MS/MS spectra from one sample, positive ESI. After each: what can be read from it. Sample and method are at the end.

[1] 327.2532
(79.054, 2) C6H7+
(81.070, 6) C6H9+
(83.086, 2) C6H11+
(93.070, 5) C7H9+
(95.086, 7) C7H11+
(97.101, 2) C7H13+
(99.080, 5) C6H11O+
(105.070, 2) C8H9+
(107.086, 6) C8H11+
(109.065, 2) C7H9O+
(109.101, 3) C8H13+
(119.086, 2) C9H11+
(121.101, 3) C9H13+
(133.101, 2) C10H13+
(135.116, 3) C10H15+
(147.117, 2) C11H15+
(149.133, 3) C11H17+
(153.127, 2) C10H17O+
(161.133, 2) C12H17+
(163.148, 2) C12H19+
(165.127, 6) C11H17O+
(175.148, 2) C13H19+
(193.159, 4) C13H21O+
(233.037, 1)
(235.169, 2)
(291.232, 23) C19H31O2+
(309.242, 100) C19H33O3+
(310.310, 26)
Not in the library, but it fragments like FA 18:2;O offset by +30.0106 = +CH2O. Ion C19H35O4+, neutral C19H34O4. Treat the relationship as a lead only. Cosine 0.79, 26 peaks. Elutes at 5.0 min.

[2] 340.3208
(79.054, 9) C6H7+
(81.070, 20) C6H9+
(83.086, 12) C6H11+
(86.060, 71) C4H8NO+
(91.054, 9) C7H7+
(93.070, 9) C7H9+
(94.065, 4) C6H8N+
(95.085, 25) C7H11+
(96.081, 3) C6H10N+
(97.101, 11) C7H13+
(100.076, 5) C5H10NO+
(105.070, 12) C8H9+
(107.085, 8) C8H11+
(108.081, 4) C7H10N+
(109.101, 14) C8H13+
(111.117, 5) C8H15+
(114.091, 3)
(119.085, 7)
(121.101, 6) C9H13+
(123.117, 4) C9H15+
(133.101, 9) C10H13+
(135.117, 4) C10H15+
(147.117, 7) C11H15+
(161.132, 4) C12H17+
(287.274, 5)
(292.299, 14) C20H38N+
(304.300, 11) C21H38N+
(322.310, 100) C21H40NO+
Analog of SPB 17:1;O2; mass difference +54.0470, +C4H6. That gives C21H41NO2 ([M+H]+). Treat the relationship as a lead only. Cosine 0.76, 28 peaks. Elutes at 5.1 min.

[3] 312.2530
(79.054, 17) C6H7+
(81.070, 32) C6H9+
(91.054, 11) C7H7+
(93.070, 24) C7H9+
(95.085, 29) C7H11+
(97.065, 12) C6H9O+
(99.080, 81) C6H11O+
(107.085, 20) C8H11+
(109.101, 12) C8H13+
(111.080, 13) C7H11O+
(119.085, 13) C9H11+
(121.101, 37) C9H13+
(133.101, 18) C10H13+
(135.117, 32) C10H15+
(139.075, 16) C8H11O2+
(139.112, 13) C9H15O+
(145.101, 34) C11H13+
(149.132, 9) C11H17+
(151.112, 26) C10H15O+
(161.132, 44) C12H17+
(163.112, 38) C11H15O+
(171.117, 11) C13H15+
(175.148, 11)
(179.143, 25) C12H19O+
(241.194, 18) C18H25+
(259.206, 43) C18H27O+
(277.216, 100) C18H29O2+
(295.226, 17) C18H31O3+
Ion formula C18H34NO3+; adduct and structure open. Elutes at 5.1 min.

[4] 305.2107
(81.070, 15) C6H9+
(90.977, 5)
(93.070, 4)
(95.086, 9) C7H11+
(107.085, 5) C8H11+
(109.065, 6) C7H9O+
(109.101, 5) C8H13+
(111.044, 13) C6H7O2+
(123.080, 2)
(125.060, 4)
(133.101, 4)
(135.117, 3)
(137.060, 100) C8H9O2+
(147.116, 4)
(149.096, 4)
(149.132, 6) C11H17+
(151.075, 3)
(159.116, 3)
(161.096, 5) C11H13O+
(161.133, 4)
(163.111, 3)
(175.111, 6) C12H15O+
(185.132, 2)
(193.122, 3)
(241.195, 3)
(259.206, 7) C18H27O+
(277.213, 3)
(305.209, 12) C19H29O3+ (precursor)
Ion formula C19H29O3+; adduct and structure open. Elutes at 5.2 min.

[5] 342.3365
(79.054, 4)
(81.070, 21) C6H9+
(83.086, 9) C6H11+
(85.910, 3)
(93.070, 5) C7H9+
(95.085, 24) C7H11+
(97.101, 4) C7H13+
(102.070, 2)
(109.101, 8) C8H13+
(111.116, 3)
(121.101, 5) C9H13+
(123.117, 3)
(135.116, 5) C10H15+
(201.881, 3)
(232.790, 3)
(280.299, 5) C19H38N+
(294.317, 5)
(306.315, 14) C21H40N+
(324.326, 100) C21H42NO+
(342.336, 38) C21H44NO2+ (precursor)
C21H44NO2+; most likely C21H43NO2 as [M+H]+. No structure assigned. Elutes at 5.2 min.

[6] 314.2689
(79.054, 4) C6H7+
(81.070, 27) C6H9+
(83.085, 4)
(91.054, 7) C7H7+
(93.070, 8) C7H9+
(95.085, 28) C7H11+
(97.065, 4)
(97.101, 6) C7H13+
(99.080, 14) C6H11O+
(107.085, 7) C8H11+
(109.101, 18) C8H13+
(121.101, 14) C9H13+
(123.117, 13) C9H15+
(133.101, 5) C10H13+
(135.117, 7) C10H15+
(137.132, 4) C10H17+
(139.111, 4) C9H15O+
(147.117, 15) C11H15+
(149.132, 4) C11H17+
(159.117, 4) C12H15+
(161.132, 5) C12H17+
(163.149, 5) C12H19+
(165.127, 7) C11H17O+
(173.132, 5)
(243.211, 10) C18H27+
(261.221, 29) C18H29O+
(279.232, 100) C18H31O2+
(297.243, 7) C18H33O3+
Ion formula C18H36NO3+; adduct and structure open. Elutes at 5.4 min.

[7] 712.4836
(75.044, 24) C3H7O2+
(83.086, 5) C6H11+
(85.028, 58) C4H5O2+
(85.101, 3)
(91.039, 54) C3H7O3+
(93.055, 100) C3H9O3+
(97.028, 34) C5H5O2+
(97.101, 8) C7H13+
(97.919, 2)
(99.044, 3)
(103.039, 3)
(111.117, 5) C8H15+
(115.039, 3)
(127.039, 38) C6H7O3+
(145.049, 69) C6H9O4+
(150.832, 3)
(163.060, 100) C6H11O5+
(179.829, 3)
(194.118, 2)
(255.107, 38) C9H19O8+
(367.969, 3)
(406.041, 3)
(502.288, 3)
C35H70NO13+; most likely C35H66O13 as [M+NH4]+. No structure assigned. Elutes at 5.5 min.

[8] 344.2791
(76.039, 100) C2H6NO2+
(79.055, 4) C6H7+
(81.070, 11) C6H9+
(83.086, 9) C6H11+
(95.085, 13) C7H11+
(97.065, 3)
(97.101, 10) C7H13+
(107.085, 5) C8H11+
(109.101, 6) C8H13+
(111.081, 2)
(111.117, 6) C8H15+
(121.101, 15) C9H13+
(123.117, 4)
(127.887, 2)
(134.038, 2)
(135.116, 12) C10H15+
(140.938, 3)
(163.149, 3)
(233.227, 6) C17H29+
(251.237, 7) C17H31O+
(269.710, 3)
(297.219, 3)
(301.089, 3)
(303.106, 9)
(326.269, 32) C19H36NO3+
Ion formula C19H38NO4+; adduct and structure open. Likely class: Carboxylic acids and derivatives. Elutes at 5.5 min.

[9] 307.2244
(81.070, 13) C6H9+
(84.998, 5)
(95.086, 13) C7H11+
(109.101, 5) C8H13+
(177.133, 4)
(307.223, 100) C17H32NaO3+ (precursor)
Ion formula C17H32NaO3+; adduct and structure open. Another ion of the same compound would help confirm this. Elutes at 5.5 min.

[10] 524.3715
(86.097, 17) C5H12N+
(104.107, 73) C5H14NO+
(112.851, 3)
(125.000, 3)
(142.927, 3)
(149.040, 3)
(181.794, 3)
(184.073, 100) C5H15NO4P+
(327.289, 3)
(506.360, 9) C26H53NO6P+
(524.368, 22) C26H55NO7P+ (precursor)
Fragments are those of a lysophosphatidylcholine. Mass fits LPC 18:0, C26H54NO7P, as [M+H]+. The spectrum gives chain length, not branching or attachment site. Elutes at 5.5 min.

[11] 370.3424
(81.070, 3)
(83.086, 3)
(85.032, 1)
(85.101, 4) C6H13+
(95.086, 5) C7H11+
(97.101, 2)
(98.060, 37) C5H8NO+
(109.101, 3)
(115.087, 100) C5H11N2O+
(123.116, 2)
(165.091, 1)
(239.237, 2)
(272.709, 1)
(310.310, 2)
(353.316, 73) C21H41N2O2+
C21H44N3O2+; most likely C21H43N3O2 as [M+H]+. No structure assigned. Likely class: Carboximidic acids and derivatives. Elutes at 5.6 min.
Ranked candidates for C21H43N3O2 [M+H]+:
- 0.18 CCCCCCCCCCCCCCCC(=O)NCCCCNC(N)=O (in silico)
- 0.82 none of these

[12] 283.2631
(79.054, 17) C6H7+
(81.070, 85) C6H9+
(83.086, 100) C6H11+
(85.101, 59) C6H13+
(93.070, 53) C7H9+
(95.085, 81) C7H11+
(97.065, 38) C6H9O+
(97.101, 88) C7H13+
(107.085, 64) C8H11+
(109.101, 51) C8H13+
(111.080, 36) C7H11O+
(111.117, 37) C8H15+
(115.075, 16) C6H11O2+
(121.101, 84) C9H13+
(123.117, 22) C9H15+
(125.096, 38) C8H13O+
(135.117, 87) C10H15+
(139.111, 36) C9H15O+
(149.132, 63) C11H17+
(153.127, 22) C10H17O+
(163.148, 49)
(167.143, 17) C11H19O+
(177.163, 34)
(181.159, 10) C12H21O+
(191.179, 24)
(195.174, 13) C13H23O+
(247.241, 74) C18H31+
(265.252, 35) C18H33O+
Ion formula C18H35O2+; adduct and structure open. Elutes at 5.7 min.

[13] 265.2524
(81.070, 35) C6H9+
(83.086, 29) C6H11+
(93.070, 13) C7H9+
(95.086, 43) C7H11+
(97.065, 10) C6H9O+
(97.101, 31) C7H13+
(107.085, 12) C8H11+
(109.101, 32) C8H13+
(111.080, 8) C7H11O+
(111.117, 13) C8H15+
(121.101, 26) C9H13+
(123.117, 15) C9H15+
(135.117, 35) C10H15+
(137.133, 6) C10H17+
(149.023, 4)
(149.132, 28) C11H17+
(151.147, 7) C11H19+
(153.127, 5) C10H17O+
(154.003, 4)
(155.145, 4)
(163.148, 13) C12H19+
(165.164, 7) C12H21+
(177.164, 12) C13H21+
(205.193, 4)
(230.021, 5)
(247.242, 55) C18H31+
(265.252, 100) C18H33O+ (precursor)
Ion formula C18H33O+; adduct and structure open. Likely class: Fatty Acyls. Elutes at 5.7 min.

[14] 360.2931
(105.037, 23) C4H9OS+
(122.063, 15) C4H12NOS+
(163.075, 1)
(296.295, 100) C19H38NO+
(360.292, 7) C20H42NO2S+ (precursor)
C20H42NO2S+; most likely C20H41NO2S as [M+H]+. No structure assigned. Elutes at 5.7 min.
Ranked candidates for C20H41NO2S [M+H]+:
- 0.15 CCCCCCCCCCCCCCCC(=O)NCCCS(C)=O (in silico)
- 0.85 none of these

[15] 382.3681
(79.054, 10) C6H7+
(81.070, 18) C6H9+
(83.086, 8) C6H11+
(91.054, 5) C7H7+
(93.070, 10) C7H9+
(95.085, 22) C7H11+
(97.101, 7) C7H13+
(105.070, 3)
(107.086, 9) C8H11+
(109.095, 2)
(109.101, 11) C8H13+
(119.086, 3)
(121.101, 16) C9H13+
(135.118, 6) C10H15+
(161.134, 3)
(225.177, 3)
(346.347, 11) C24H44N+
(364.357, 100) C24H46NO+
(382.368, 52) C24H48NO2+ (precursor)
C24H48NO2+; most likely C24H47NO2 as [M+H]+. No structure assigned. Likely class: Fatty Acyls. Elutes at 5.8 min.

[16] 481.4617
(81.070, 70) C6H9+
(83.086, 34) C6H11+
(83.900, 5)
(93.070, 10) C7H9+
(95.085, 100) C7H11+
(97.101, 35) C7H13+
(107.086, 5) C8H11+
(109.101, 54) C8H13+
(111.117, 11) C8H15+
(121.101, 22) C9H13+
(123.117, 31) C9H15+
(135.117, 17) C10H15+
(137.132, 11) C10H17+
(149.132, 9) C11H17+
(151.147, 8) C11H19+
(165.163, 7) C12H21+
(222.870, 5)
(387.252, 6)
(445.439, 14) C31H57O+
Ion formula C31H61O3+; adduct and structure open. Elutes at 5.8 min.
Ranked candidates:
- 0.06 19,27-dimethyl-28-oxononacosanoic acid, CC(=O)C(C)CCCCCCCC(C)CCCCCCCCCCCCCCCCCC(=O)O as [M+H]+
- 0.04 cyclohentriacontane-1,1,2,2-tetrol, OC1(O)CCCCCCCCCCCCCCCCCCCCCCCCCCCCCC1(O)O as [M+H-H2O]+
- 0.90 none of these

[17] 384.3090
(81.070, 5) C6H9+
(91.055, 3)
(95.086, 7) C7H11+
(95.101, 3)
(99.080, 11) C6H11O+
(105.070, 3)
(107.085, 4) C8H11+
(109.065, 7) C7H9O+
(109.102, 4)
(121.102, 3)
(165.127, 27) C11H17O+
(177.126, 5)
(181.158, 7) C12H21O+
(191.143, 5) C13H19O+
(250.261, 4)
(261.221, 19)
(261.268, 4)
(279.232, 10) C18H31O2+
(289.216, 76) C19H29O2+
(307.227, 18) C19H31O3+
(321.242, 100) C20H33O3+
(343.220, 11)
C22H42NO4+; most likely C22H38O4 as [M+NH4]+. No structure assigned. Elutes at 5.8 min.

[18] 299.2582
(79.054, 18)
(81.070, 100) C6H9+
(83.086, 76) C6H11+
(93.070, 13) C7H9+
(95.086, 84) C7H11+
(97.065, 14) C6H9O+
(97.101, 79) C7H13+
(105.070, 15) C8H9+
(107.086, 30) C8H11+
(109.101, 62) C8H13+
(111.117, 46) C8H15+
(119.085, 28) C9H11+
(121.101, 27) C9H13+
(123.117, 59) C9H15+
(127.111, 29) C8H15O+
(133.101, 29) C10H13+
(135.117, 17) C10H15+
(137.132, 15) C10H17+
(141.127, 84) C9H17O+
(147.117, 20) C11H15+
(149.132, 14) C11H17+
(161.132, 22) C12H17+
(163.148, 15) C12H19+
(175.148, 14)
(245.226, 44) C18H29+
(253.252, 27)
(263.237, 34) C18H31O+
(299.259, 46) C18H35O3+ (precursor)
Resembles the [M+H]+ spectrum of FA 18:2 (m/z 281.2475); the precursor differs by +H2O. That gives C18H35O3+. Suggests water added: a hydrated form, or a less dehydrated ion of the same compound. The link is tentative. Elutes at 5.9 min.

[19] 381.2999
(81.070, 17) C6H9+
(93.070, 8) C7H9+
(95.085, 18) C7H11+
(99.080, 14) C6H11O+
(105.070, 10) C8H9+
(107.085, 6) C8H11+
(109.065, 10) C7H9O+
(109.101, 7) C8H13+
(119.085, 13) C9H11+
(121.065, 7) C8H9O+
(123.117, 6) C9H15+
(131.085, 5) C10H11+
(133.101, 10) C10H13+
(145.102, 5) C11H13+
(147.117, 9) C11H15+
(151.148, 5) C11H19+
(161.132, 10) C12H17+
(163.111, 7) C11H15O+
(165.127, 54) C11H17O+
(175.149, 6) C13H19+
(177.127, 7) C12H17O+
(237.222, 15) C16H29O+
(265.215, 5)
(307.227, 6) C19H31O3+
(317.284, 31) C22H37O+
(335.205, 5)
(345.279, 100) C23H37O2+
(363.289, 91) C23H39O3+
Ion formula C23H41O4+; adduct and structure open. Elutes at 6.2 min.

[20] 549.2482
(97.028, 17) C5H5O2+
(108.870, 1)
(176.223, 1)
(219.000, 1)
(343.262, 1)
(391.180, 1)
(416.330, 1)
(418.260, 1)
(420.227, 2)
(421.238, 10) C27H33O4+
(433.201, 6) C27H29O5+
(461.197, 3) C28H29O6+
(476.220, 2)
(493.260, 9) C30H37O6+
(521.254, 27) C31H37O7+
(531.235, 2) C32H35O7+
(549.247, 100) C32H37O8+ (precursor)
The ion is best explained as C32H37O8+. Elutes at 6.7 min.

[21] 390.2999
(80.908, 2)
(95.085, 2)
(107.049, 8) C7H7O+
(118.010, 2)
(134.060, 78) C8H8NO+
(135.044, 13) C8H7O2+
(152.070, 100) C8H10NO2+
(345.195, 2)
(390.305, 5) C24H40NO3+ (precursor)
Ion formula C24H40NO3+; adduct and structure open. Elutes at 7.0 min.
Ranked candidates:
- 0.20 CCCCCCCCCCCCCCCC(=O)NCC(O)c1ccc(O)c(O)c1 as [M+H-H2O]+ (in silico)
- 0.03 N-(1-hydroxy-2-oxo-2-phenylethyl)hexadecanamide, CCCCCCCCCCCCCCCC(=O)NC(O)C(=O)c1ccccc1 as [M+H]+
- 0.77 none of these

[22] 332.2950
(85.101, 2)
(87.977, 3)
(95.086, 3)
(105.070, 100) C8H9+
(122.096, 72) C8H12N+
(149.060, 8)
(190.038, 2)
(195.970, 10)
(306.935, 2)
(332.295, 76) C22H38NO+ (precursor)
C22H38NO+; most likely C22H37NO as [M+H]+. No structure assigned. Likely class: Fatty Acyls. Elutes at 7.4 min.
Ranked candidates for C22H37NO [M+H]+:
- 0.30 phenylethylamide 331, CCCCCCCCCCCCCC(=O)NCCc1ccccc1
- 0.70 none of these

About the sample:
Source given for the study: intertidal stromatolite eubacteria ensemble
MS platform: Q Exactive
Preparation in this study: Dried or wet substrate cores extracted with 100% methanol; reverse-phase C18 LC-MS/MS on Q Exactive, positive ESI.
Core depth: middle
Method: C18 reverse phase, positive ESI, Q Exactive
Setting: Middle of pool
Extract: methanol (100%)
Time: day 2
Material: stromatolite substrate core
Data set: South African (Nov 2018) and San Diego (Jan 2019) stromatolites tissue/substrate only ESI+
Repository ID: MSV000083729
